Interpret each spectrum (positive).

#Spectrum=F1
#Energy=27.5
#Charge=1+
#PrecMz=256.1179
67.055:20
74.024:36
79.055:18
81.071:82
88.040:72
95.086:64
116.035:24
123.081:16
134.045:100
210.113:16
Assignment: C12H18NO5+; most likely C12H17NO5 as [M+H]+. No structure assigned. Likely class: Carboxylic acids and derivatives. Confidence 0.94.
Annotated peaks: 210.113: C11H16NO3+ loss of CH2O2; 134.045: C4H8NO4+ loss of C8H10O; 123.081: C8H11O+ loss of C4H7NO4; 116.035: C4H6NO3+ loss of C8H12O2; 95.086: C7H11+ loss of C5H7NO5; 88.040: C3H6NO2+ loss of C9H12O3; 81.071: C6H9+ loss of C6H9NO5; 79.055: C6H7+ loss of C6H11NO5; 74.024: C2H4NO2+ loss of C10H14O3; 67.055: C5H7+ loss of C7H11NO5

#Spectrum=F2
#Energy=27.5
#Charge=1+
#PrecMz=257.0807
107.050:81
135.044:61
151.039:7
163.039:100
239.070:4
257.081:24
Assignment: C15H13O4+; most likely C15H12O4 as [M+H]+. No structure assigned. Confidence 0.75.
Annotated peaks: 257.081: C15H13O4+ (precursor); 239.070: C15H11O3+ loss of H2O; 163.039: C9H7O3+ loss of C6H6O; 151.039: C8H7O3+ loss of C7H6O; 135.044: C8H7O2+ loss of C7H6O2; 107.050: C7H7O+ loss of C8H6O3

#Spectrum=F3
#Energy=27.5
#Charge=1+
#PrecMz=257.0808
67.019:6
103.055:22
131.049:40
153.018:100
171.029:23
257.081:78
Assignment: C15H12O4, seen as [M+H]+. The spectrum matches Pinocembrin, O=C1CC(c2ccccc2)Oc2cc(O)cc(O)c21 (MSI level 2). No standard was run, so an isomer is possible. Class: Phenylpropanoids and polyketides / Flavonoids.
Annotated peaks: 257.081: C15H13O4+ (precursor); 153.018: C7H5O4+ loss of C8H8; 131.049: C9H7O+ loss of C6H6O3; 103.055: C8H7+ loss of C7H6O4; 67.019: C4H3O+ loss of C11H10O3

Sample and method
Study organism: Indigofera bungeana
Acquired on: Q Exactive
Project: Reference metabolome of Indigofera bungeana, several tissues, redundant spectra removed
